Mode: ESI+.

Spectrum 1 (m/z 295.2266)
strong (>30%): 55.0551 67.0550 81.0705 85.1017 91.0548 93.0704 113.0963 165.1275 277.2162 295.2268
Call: Ion formula C18H31O3+; adduct and structure open. CE 27.5.
Ranked candidates for C18H30O3 [M+H]+: 8-(5-hexylfuran-2-yl)octanoic acid, CCCCCCc1ccc(CCCCCCCC(=O)O)o1: 0.23 | other: 0.77
Peaks: m/z 55.0551 C4H7+ | m/z 67.0550 C5H7+ | m/z 81.0705 C6H9+ | m/z 85.1017 C6H13+ | m/z 91.0548 C7H7+ | m/z 93.0704 C7H9+ | m/z 113.0963 C7H13O+ | m/z 165.1275 C11H17O+ | m/z 277.2162 C18H29O2+ loss of H2O | m/z 295.2268 C18H31O3+ precursor

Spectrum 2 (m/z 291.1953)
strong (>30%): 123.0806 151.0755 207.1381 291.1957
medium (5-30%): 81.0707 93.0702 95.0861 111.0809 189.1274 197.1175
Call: Ion formula C18H27O3+; adduct and structure open. CE 27.5.
Peaks: m/z 81.0707 C6H9+ | m/z 93.0702 C7H9+ | m/z 95.0861 C7H11+ | m/z 111.0809 C7H11O+ | m/z 123.0806 C8H11O+ | m/z 151.0755 C9H11O2+ | m/z 189.1274 C13H17O+ | m/z 197.1175 C11H17O3+ loss of C7H10 | m/z 207.1381 C13H19O2+ loss of C5H8O | m/z 291.1957 C18H27O3+ precursor

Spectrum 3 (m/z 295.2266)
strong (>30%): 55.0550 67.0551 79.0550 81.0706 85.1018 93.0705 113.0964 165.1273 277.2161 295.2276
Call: Ion formula C18H31O3+; adduct and structure open. CE 27.5.
Ranked candidates for C18H30O3 [M+H]+: 8-(5-hexylfuran-2-yl)octanoic acid, CCCCCCc1ccc(CCCCCCCC(=O)O)o1: 0.23 | other: 0.77
Peaks: m/z 55.0550 C4H7+ | m/z 67.0551 C5H7+ | m/z 79.0550 C6H7+ | m/z 81.0706 C6H9+ | m/z 85.1018 C6H13+ | m/z 93.0705 C7H9+ | m/z 113.0964 C7H13O+ | m/z 165.1273 C11H17O+ | m/z 277.2161 C18H29O2+ loss of H2O | m/z 295.2276 C18H31O3+ precursor

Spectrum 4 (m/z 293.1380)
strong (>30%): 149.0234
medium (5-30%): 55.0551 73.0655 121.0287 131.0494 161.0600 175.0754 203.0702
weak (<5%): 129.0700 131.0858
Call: Ion formula C16H21O5+; adduct and structure open. CE 27.5.
Peaks: m/z 55.0551 C4H7+ | m/z 73.0655 C4H9O+ | m/z 121.0287 C7H5O2+ | m/z 131.0494 C9H7O+ | m/z 131.0858 C10H11+ | m/z 149.0234 C8H5O3+ | m/z 161.0600 C10H9O2+ | m/z 175.0754 C11H11O2+ | m/z 203.0702 C12H11O3+ loss of C4H10O2

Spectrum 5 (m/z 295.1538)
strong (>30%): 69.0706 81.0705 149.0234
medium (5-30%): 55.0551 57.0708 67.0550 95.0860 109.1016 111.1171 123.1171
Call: Ion formula C16H23O5+; adduct and structure open. CE 27.5.
Peaks: m/z 55.0551 C4H7+ | m/z 57.0708 C4H9+ | m/z 67.0550 C5H7+ | m/z 69.0706 C5H9+ | m/z 81.0705 C6H9+ | m/z 95.0860 C7H11+ | m/z 109.1016 C8H13+ | m/z 111.1171 C8H15+ | m/z 123.1171 C9H15+ | m/z 149.0234 C8H5O3+

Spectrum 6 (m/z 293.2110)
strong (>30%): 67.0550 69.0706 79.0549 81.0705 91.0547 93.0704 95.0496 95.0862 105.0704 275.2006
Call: Ion formula C18H29O3+; adduct and structure open. CE 27.5.
Peaks: m/z 67.0550 C5H7+ | m/z 69.0706 C5H9+ | m/z 79.0549 C6H7+ | m/z 81.0705 C6H9+ | m/z 91.0547 C7H7+ | m/z 93.0704 C7H9+ | m/z 95.0496 C6H7O+ | m/z 95.0862 C7H11+ | m/z 105.0704 C8H9+ | m/z 275.2006 C18H27O2+ loss of H2O

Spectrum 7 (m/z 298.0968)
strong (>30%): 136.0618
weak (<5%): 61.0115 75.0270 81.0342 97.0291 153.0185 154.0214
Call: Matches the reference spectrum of 5'-methylthioadenosine. Formula C11H15N5O3S, ion [M+H]+, structure CSCC1OC(n2cnc3c(N)ncnc32)C(O)C1O. CE 27.5.
Peaks: m/z 61.0115 C2H5S+ | m/z 75.0270 C3H7S+ | m/z 97.0291 C5H5O2+ | m/z 136.0618 C5H6N5+ protonated adenine

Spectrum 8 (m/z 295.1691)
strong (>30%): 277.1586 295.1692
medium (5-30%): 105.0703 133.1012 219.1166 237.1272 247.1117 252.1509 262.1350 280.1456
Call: Ion formula C20H23O2+; adduct and structure open. CE 27.5.
Peaks: m/z 105.0703 C8H9+ | m/z 133.1012 C10H13+ | m/z 219.1166 C17H15+ loss of C3H8O2 | m/z 237.1272 C17H17O+ loss of C3H6O | m/z 247.1117 C18H15O+ loss of C2H8O | m/z 252.1509 C18H20O+• | m/z 262.1350 C19H18O+• | m/z 277.1586 C20H21O+ loss of H2O | m/z 280.1456 C19H20O2+• | m/z 295.1692 C20H23O2+ precursor

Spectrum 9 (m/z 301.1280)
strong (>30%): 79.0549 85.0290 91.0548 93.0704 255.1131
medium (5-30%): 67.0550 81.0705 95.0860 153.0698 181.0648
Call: Ion formula C14H21O7+; adduct and structure open. CE 27.5.
Peaks: m/z 67.0550 C5H7+ | m/z 79.0549 C6H7+ | m/z 81.0705 C6H9+ | m/z 85.0290 C4H5O2+ | m/z 91.0548 C7H7+ | m/z 93.0704 C7H9+ | m/z 95.0860 C7H11+ | m/z 153.0698 C12H9+ | m/z 181.0648 C13H9O+

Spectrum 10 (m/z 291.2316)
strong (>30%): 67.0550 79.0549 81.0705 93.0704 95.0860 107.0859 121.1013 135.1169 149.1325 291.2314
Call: Ion formula C19H31O2+; adduct and structure open. CE 27.5.
Peaks: m/z 67.0550 C5H7+ | m/z 79.0549 C6H7+ | m/z 81.0705 C6H9+ | m/z 93.0704 C7H9+ | m/z 95.0860 C7H11+ | m/z 107.0859 C8H11+ | m/z 121.1013 C9H13+ | m/z 135.1169 C10H15+ | m/z 149.1325 C11H17+ | m/z 291.2314 C19H31O2+ precursor

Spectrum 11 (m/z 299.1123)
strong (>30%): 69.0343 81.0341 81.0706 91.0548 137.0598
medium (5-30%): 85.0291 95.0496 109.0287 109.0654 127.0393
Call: Ion formula C14H19O7+; adduct and structure open. CE 27.5.
Peaks: m/z 69.0343 C4H5O+ | m/z 81.0341 C5H5O+ | m/z 81.0706 C6H9+ | m/z 85.0291 C4H5O2+ | m/z 91.0548 C7H7+ | m/z 95.0496 C6H7O+ | m/z 109.0287 C6H5O2+ | m/z 109.0654 C7H9O+ | m/z 127.0393 C6H7O3+ | m/z 137.0598 C8H9O2+

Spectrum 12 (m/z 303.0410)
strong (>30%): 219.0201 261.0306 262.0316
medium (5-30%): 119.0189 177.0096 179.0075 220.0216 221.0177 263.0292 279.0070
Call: No annotation. CE 27.5.

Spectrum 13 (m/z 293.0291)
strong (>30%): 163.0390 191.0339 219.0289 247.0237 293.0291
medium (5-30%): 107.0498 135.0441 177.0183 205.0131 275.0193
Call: Ion C13H9O8+, likely [M+H]+ of C13H8O8; structure open. CE 27.5.
Ranked candidates for C13H8O8 [M+H]+: Brevifolincarboxylic acid, O=C1CC(C(=O)O)c2c1oc(=O)c1cc(O)c(O)c(O)c21: 0.15 | O=C(O)C1Cc2c(oc(=O)c3cc(O)c(O)c(O)c23)C1=O: 0.12 | O=C(O)Cc1c2c3c(cc(O)c(O)c3oc1=O)C(=O)OC2: 0.09 | other: 0.64
Peaks: m/z 163.0390 C9H7O3+ | m/z 177.0183 C9H5O4+ | m/z 191.0339 C10H7O4+ | m/z 219.0289 C11H7O5+ loss of C2H2O3 | m/z 247.0237 C12H7O6+ loss of CH2O2 | m/z 275.0193 C13H7O7+ loss of H2O | m/z 293.0291 C13H9O8+ precursor

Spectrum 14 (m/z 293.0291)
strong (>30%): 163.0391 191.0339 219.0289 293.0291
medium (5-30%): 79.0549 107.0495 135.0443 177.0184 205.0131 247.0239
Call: Ion C13H9O8+, likely [M+H]+ of C13H8O8; structure open. CE 27.5.
Ranked candidates for C13H8O8 [M+H]+: Brevifolincarboxylic acid, O=C1CC(C(=O)O)c2c1oc(=O)c1cc(O)c(O)c(O)c21: 0.15 | O=C(O)C1Cc2c(oc(=O)c3cc(O)c(O)c(O)c23)C1=O: 0.12 | O=C(O)Cc1c2c3c(cc(O)c(O)c3oc1=O)C(=O)OC2: 0.09 | other: 0.64
Peaks: m/z 163.0391 C9H7O3+ | m/z 177.0184 C9H5O4+ | m/z 191.0339 C10H7O4+ | m/z 219.0289 C11H7O5+ loss of C2H2O3 | m/z 247.0239 C12H7O6+ loss of CH2O2 | m/z 293.0291 C13H9O8+ precursor

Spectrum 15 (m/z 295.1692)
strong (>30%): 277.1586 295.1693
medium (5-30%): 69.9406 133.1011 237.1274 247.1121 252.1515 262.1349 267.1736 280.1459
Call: Ion formula C20H23O2+; adduct and structure open. CE 27.5.
Peaks: m/z 133.1011 C10H13+ | m/z 237.1274 C17H17O+ loss of C3H6O | m/z 247.1121 C18H15O+ loss of C2H8O | m/z 252.1515 C18H20O+• | m/z 262.1349 C19H18O+• | m/z 267.1736 C19H23O+ loss of CO | m/z 277.1586 C20H21O+ loss of H2O | m/z 280.1459 C19H20O2+• | m/z 295.1693 C20H23O2+ precursor

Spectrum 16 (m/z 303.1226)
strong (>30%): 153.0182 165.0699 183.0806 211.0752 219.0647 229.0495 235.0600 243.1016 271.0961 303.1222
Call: Ion formula C17H19O5+; adduct and structure open. CE 27.5.
Peaks: m/z 153.0182 C7H5O4+ | m/z 165.0699 C13H9+ | m/z 183.0806 C13H11O+ | m/z 211.0752 C14H11O2+ loss of C3H8O3 | m/z 219.0647 C12H11O4+ loss of C5H8O | m/z 229.0495 C13H9O4+ loss of C4H10O | m/z 235.0600 C12H11O5+ loss of C5H8 | m/z 243.1016 C15H15O3+ loss of C2H4O2 | m/z 271.0961 C16H15O4+ loss of CH4O | m/z 303.1222 C17H19O5+ precursor

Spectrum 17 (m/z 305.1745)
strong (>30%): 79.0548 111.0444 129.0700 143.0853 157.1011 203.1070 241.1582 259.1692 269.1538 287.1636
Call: Ion formula C18H25O4+; adduct and structure open. CE 27.5.
Peaks: m/z 79.0548 C6H7+ | m/z 111.0444 C6H7O2+ | m/z 129.0700 C10H9+ | m/z 143.0853 C11H11+ | m/z 157.1011 C12H13+ | m/z 203.1070 C13H15O2+ | m/z 241.1582 C17H21O+ loss of CH2O2 + H2O | m/z 259.1692 C17H23O2+ loss of CH2O2 | m/z 269.1538 C18H21O2+ loss of 2 H2O | m/z 287.1636 C18H23O3+ loss of H2O

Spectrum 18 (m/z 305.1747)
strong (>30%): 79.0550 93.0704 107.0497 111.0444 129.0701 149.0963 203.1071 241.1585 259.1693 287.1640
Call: Ion formula C18H25O4+; adduct and structure open. CE 27.5.
Peaks: m/z 79.0550 C6H7+ | m/z 93.0704 C7H9+ | m/z 107.0497 C7H7O+ | m/z 111.0444 C6H7O2+ | m/z 129.0701 C10H9+ | m/z 149.0963 C10H13O+ | m/z 203.1071 C13H15O2+ | m/z 241.1585 C17H21O+ loss of CH2O2 + H2O | m/z 259.1693 C17H23O2+ loss of CH2O2 | m/z 287.1640 C18H23O3+ loss of H2O

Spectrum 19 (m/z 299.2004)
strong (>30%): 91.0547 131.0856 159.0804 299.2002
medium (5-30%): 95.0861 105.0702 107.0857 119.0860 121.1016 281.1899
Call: Ion formula C20H27O2+; adduct and structure open. CE 27.5.
Peaks: m/z 91.0547 C7H7+ | m/z 95.0861 C7H11+ | m/z 105.0702 C8H9+ | m/z 107.0857 C8H11+ | m/z 119.0860 C9H11+ | m/z 121.1016 C9H13+ | m/z 131.0856 C10H11+ | m/z 159.0804 C11H11O+ | m/z 281.1899 C20H25O+ loss of H2O | m/z 299.2002 C20H27O2+ precursor

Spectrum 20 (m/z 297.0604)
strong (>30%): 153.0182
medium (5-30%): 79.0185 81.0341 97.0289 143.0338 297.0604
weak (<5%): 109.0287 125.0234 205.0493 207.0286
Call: Ion formula C13H13O8+; adduct and structure open. CE 27.5.
Peaks: m/z 79.0185 C5H3O+ | m/z 81.0341 C5H5O+ | m/z 97.0289 C5H5O2+ | m/z 109.0287 C6H5O2+ | m/z 125.0234 C6H5O3+ | m/z 143.0338 C6H7O4+ | m/z 153.0182 C7H5O4+ | m/z 205.0493 C11H9O4+ loss of C2H4O4 | m/z 297.0604 C13H13O8+ precursor

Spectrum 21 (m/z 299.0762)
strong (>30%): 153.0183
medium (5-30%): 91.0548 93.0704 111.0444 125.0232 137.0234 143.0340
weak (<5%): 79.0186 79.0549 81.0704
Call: Ion formula C13H15O8+; adduct and structure open. Likely class: Benzene and substituted derivatives. CE 27.5.
Ranked candidates: O=C(OC1COC2C(O)COC12)c1cc(O)c(O)c(O)c1 as [M+H]+: 0.08 | CC1OC(O)C(OC(=O)c2cc(O)c(O)c(O)c2)C(O)C1O as [M+H-H2O]+ (in silico): 0.06 | CC(O)C(O)C(O)C(C=O)OC(=O)c1cc(O)c(O)c(O)c1 as [M+H-H2O]+ (in silico): 0.06 | CC1OC(O)C(O)C(OC(=O)c2cc(O)c(O)c(O)c2)C1O as [M+H-H2O]+: 0.05 | other: 0.75
Peaks: m/z 79.0186 C5H3O+ | m/z 79.0549 C6H7+ | m/z 81.0704 C6H9+ | m/z 91.0548 C7H7+ | m/z 93.0704 C7H9+ | m/z 111.0444 C6H7O2+ | m/z 125.0232 C6H5O3+ | m/z 137.0234 C7H5O3+ | m/z 143.0340 C6H7O4+ | m/z 153.0183 C7H5O4+

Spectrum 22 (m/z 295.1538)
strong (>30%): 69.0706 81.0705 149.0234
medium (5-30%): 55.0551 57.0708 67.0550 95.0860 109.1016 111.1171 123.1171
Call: Ion formula C16H23O5+; adduct and structure open. CE 27.5.
Peaks: m/z 55.0551 C4H7+ | m/z 57.0708 C4H9+ | m/z 67.0550 C5H7+ | m/z 69.0706 C5H9+ | m/z 81.0705 C6H9+ | m/z 95.0860 C7H11+ | m/z 109.1016 C8H13+ | m/z 111.1171 C8H15+ | m/z 123.1171 C9H15+ | m/z 149.0234 C8H5O3+

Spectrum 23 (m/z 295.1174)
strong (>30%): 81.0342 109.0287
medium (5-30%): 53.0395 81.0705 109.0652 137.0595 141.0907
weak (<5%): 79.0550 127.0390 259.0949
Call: Ion C15H19O6+, likely [M+H]+ of C15H18O6; structure open. CE 27.5.
Peaks: m/z 53.0395 C4H5+ | m/z 79.0550 C6H7+ | m/z 81.0342 C5H5O+ | m/z 81.0705 C6H9+ | m/z 109.0287 C6H5O2+ | m/z 109.0652 C7H9O+ | m/z 127.0390 C6H7O3+ | m/z 137.0595 C8H9O2+ | m/z 141.0907 C8H13O2+

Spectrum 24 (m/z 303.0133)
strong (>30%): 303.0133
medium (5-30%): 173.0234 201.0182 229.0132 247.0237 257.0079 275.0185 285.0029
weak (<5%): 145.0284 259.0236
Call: [M+H]+, C14H6O8, O=c1oc2c(O)c(O)cc3c(=O)oc4c(O)c(O)cc1c4c23, Ellagic acid [level 2]. CE 27.5.
Peaks: m/z 247.0237 C12H7O6+ loss of C2O2 | m/z 259.0236 C13H7O6+ loss of CO2 | m/z 275.0185 C13H7O7+ loss of CO | m/z 303.0133 C14H7O8+ precursor

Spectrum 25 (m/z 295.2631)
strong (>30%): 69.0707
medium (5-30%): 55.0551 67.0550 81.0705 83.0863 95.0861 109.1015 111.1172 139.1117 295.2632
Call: Ion formula C19H35O2+; adduct and structure open. CE 27.5.
Peaks: m/z 55.0551 C4H7+ | m/z 67.0550 C5H7+ | m/z 69.0707 C5H9+ | m/z 81.0705 C6H9+ | m/z 83.0863 C6H11+ | m/z 95.0861 C7H11+ | m/z 109.1015 C8H13+ | m/z 111.1172 C8H15+ | m/z 139.1117 C9H15O+ | m/z 295.2632 C19H35O2+ precursor

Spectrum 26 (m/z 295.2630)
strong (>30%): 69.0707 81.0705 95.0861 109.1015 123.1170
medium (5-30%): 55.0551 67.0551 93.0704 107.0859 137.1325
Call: Ion formula C19H35O2+; adduct and structure open. CE 27.5.
Peaks: m/z 55.0551 C4H7+ | m/z 67.0551 C5H7+ | m/z 69.0707 C5H9+ | m/z 81.0705 C6H9+ | m/z 93.0704 C7H9+ | m/z 95.0861 C7H11+ | m/z 107.0859 C8H11+ | m/z 109.1015 C8H13+ | m/z 123.1170 C9H15+ | m/z 137.1325 C10H17+

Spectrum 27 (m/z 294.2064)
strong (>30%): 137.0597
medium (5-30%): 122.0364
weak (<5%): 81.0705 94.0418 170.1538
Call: Ion formula C17H28NO3+; adduct and structure open. Likely class: Phenols. CE 27.5.
Peaks: m/z 137.0597 C8H9O2+

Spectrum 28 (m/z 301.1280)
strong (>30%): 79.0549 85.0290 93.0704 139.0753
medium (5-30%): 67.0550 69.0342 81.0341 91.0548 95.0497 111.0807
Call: Ion formula C14H21O7+; adduct and structure open. CE 27.5.
Peaks: m/z 67.0550 C5H7+ | m/z 69.0342 C4H5O+ | m/z 79.0549 C6H7+ | m/z 81.0341 C5H5O+ | m/z 85.0290 C4H5O2+ | m/z 91.0548 C7H7+ | m/z 93.0704 C7H9+ | m/z 95.0497 C6H7O+ | m/z 111.0807 C7H11O+ | m/z 139.0753 C8H11O2+

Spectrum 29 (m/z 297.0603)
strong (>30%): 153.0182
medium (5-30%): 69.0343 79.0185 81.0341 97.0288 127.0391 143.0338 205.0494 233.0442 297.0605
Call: Ion formula C13H13O8+; adduct and structure open. CE 27.5.
Peaks: m/z 69.0343 C4H5O+ | m/z 79.0185 C5H3O+ | m/z 81.0341 C5H5O+ | m/z 97.0288 C5H5O2+ | m/z 127.0391 C6H7O3+ | m/z 143.0338 C6H7O4+ | m/z 153.0182 C7H5O4+ | m/z 205.0494 C11H9O4+ loss of C2H4O4 | m/z 233.0442 C12H9O5+ loss of CH2O2 + H2O | m/z 297.0605 C13H13O8+ precursor

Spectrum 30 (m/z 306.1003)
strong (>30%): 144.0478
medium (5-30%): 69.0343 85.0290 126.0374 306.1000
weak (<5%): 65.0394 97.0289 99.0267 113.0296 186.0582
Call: Ion C12H20NO6S+, likely [M+H]+ of C12H19NO6S; structure open. CE 27.5.
Ranked candidates for C12H19NO6S [M+H]+: Cc1ncsc1CCOC1OC(CO)C(O)C(O)C1O (in silico): 0.21 | Cc1csc(CCOC2OC(CO)C(O)C(O)C2O)n1: 0.03 | other: 0.76
Peaks: m/z 69.0343 C4H5O+ | m/z 85.0290 C4H5O2+ | m/z 99.0267 C5H7S+ | m/z 126.0374 C6H8NS+ | m/z 144.0478 C6H10NOS+ | m/z 306.1000 C12H20NO6S+ precursor

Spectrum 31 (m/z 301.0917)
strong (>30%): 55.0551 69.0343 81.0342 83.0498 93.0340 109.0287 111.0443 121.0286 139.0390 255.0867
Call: Ion formula C13H17O8+; adduct and structure open. CE 27.5.
Peaks: m/z 55.0551 C4H7+ | m/z 69.0343 C4H5O+ | m/z 81.0342 C5H5O+ | m/z 83.0498 C5H7O+ | m/z 93.0340 C6H5O+ | m/z 109.0287 C6H5O2+ | m/z 111.0443 C6H7O2+ | m/z 121.0286 C7H5O2+ | m/z 139.0390 C7H7O3+ | m/z 255.0867 C12H15O6+ loss of CH2O2

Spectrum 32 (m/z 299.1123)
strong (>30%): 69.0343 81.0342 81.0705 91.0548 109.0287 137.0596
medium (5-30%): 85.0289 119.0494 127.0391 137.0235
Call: Ion formula C14H19O7+; adduct and structure open. CE 27.5.
Peaks: m/z 69.0343 C4H5O+ | m/z 81.0342 C5H5O+ | m/z 81.0705 C6H9+ | m/z 85.0289 C4H5O2+ | m/z 91.0548 C7H7+ | m/z 109.0287 C6H5O2+ | m/z 119.0494 C8H7O+ | m/z 127.0391 C6H7O3+ | m/z 137.0235 C7H5O3+ | m/z 137.0596 C8H9O2+

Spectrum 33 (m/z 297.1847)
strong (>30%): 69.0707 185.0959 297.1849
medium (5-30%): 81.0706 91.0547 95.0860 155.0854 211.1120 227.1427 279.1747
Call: Ion formula C20H25O2+; adduct and structure open. CE 27.5.
Peaks: m/z 69.0707 C5H9+ | m/z 81.0706 C6H9+ | m/z 91.0547 C7H7+ | m/z 95.0860 C7H11+ | m/z 155.0854 C12H11+ | m/z 185.0959 C13H13O+ | m/z 211.1120 C15H15O+ loss of C5H10O | m/z 227.1427 C16H19O+ loss of C4H6O | m/z 279.1747 C20H23O+ loss of H2O | m/z 297.1849 C20H25O2+ precursor

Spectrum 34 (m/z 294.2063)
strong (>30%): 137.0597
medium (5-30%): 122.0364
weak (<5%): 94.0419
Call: Ion formula C17H28NO3+; adduct and structure open. CE 27.5.
Peaks: m/z 137.0597 C8H9O2+

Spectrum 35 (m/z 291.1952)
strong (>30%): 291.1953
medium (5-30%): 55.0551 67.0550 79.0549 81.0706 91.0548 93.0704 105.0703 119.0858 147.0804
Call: Ion formula C18H27O3+; adduct and structure open. CE 27.5.
Peaks: m/z 55.0551 C4H7+ | m/z 67.0550 C5H7+ | m/z 79.0549 C6H7+ | m/z 81.0706 C6H9+ | m/z 91.0548 C7H7+ | m/z 93.0704 C7H9+ | m/z 105.0703 C8H9+ | m/z 119.0858 C9H11+ | m/z 147.0804 C10H11O+ | m/z 291.1953 C18H27O3+ precursor

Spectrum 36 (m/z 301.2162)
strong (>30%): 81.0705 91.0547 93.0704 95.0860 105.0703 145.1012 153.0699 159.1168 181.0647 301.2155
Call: Ion formula C20H29O2+; adduct and structure open. CE 27.5.
Peaks: m/z 81.0705 C6H9+ | m/z 91.0547 C7H7+ | m/z 93.0704 C7H9+ | m/z 95.0860 C7H11+ | m/z 105.0703 C8H9+ | m/z 145.1012 C11H13+ | m/z 153.0699 C12H9+ | m/z 159.1168 C12H15+ | m/z 301.2155 C20H29O2+ precursor

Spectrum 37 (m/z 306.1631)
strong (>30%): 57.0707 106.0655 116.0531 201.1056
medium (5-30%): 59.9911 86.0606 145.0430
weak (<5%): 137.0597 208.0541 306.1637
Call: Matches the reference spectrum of buprofezin. Formula C16H23N3OS, ion [M+H]+, structure CC(C)N1C(=O)N(c2ccccc2)CSC1=NC(C)(C)C. Regioisomers cannot be ruled out by MS2. CE 27.5.
Peaks: m/z 57.0707 C4H9+ (*C(C)(C)C) | m/z 59.9911 CH2NS+ | m/z 86.0606 C4H8NO+ | m/z 106.0655 C7H8N+ | m/z 116.0531 C5H10NS+ | m/z 145.0430 C5H9N2OS+ | m/z 201.1056 C9H17N2OS+ | m/z 208.0541 C9H10N3OS+ loss of C7H14 | m/z 306.1637 C16H24N3OS+ precursor

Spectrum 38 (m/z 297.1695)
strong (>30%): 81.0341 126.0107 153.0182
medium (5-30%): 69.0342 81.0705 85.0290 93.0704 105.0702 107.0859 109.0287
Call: Ion formula C16H25O5+; adduct and structure open. CE 27.5.
Peaks: m/z 69.0342 C4H5O+ | m/z 81.0341 C5H5O+ | m/z 81.0705 C6H9+ | m/z 85.0290 C4H5O2+ | m/z 93.0704 C7H9+ | m/z 105.0702 C8H9+ | m/z 107.0859 C8H11+ | m/z 109.0287 C6H5O2+ | m/z 153.0182 C7H5O4+

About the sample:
Organism listed for the study: Triadica sebifera
Acquired on: Q Exactive
Dataset: Reference metabolome of Triadica sebifera, several tissues, redundant spectra removed
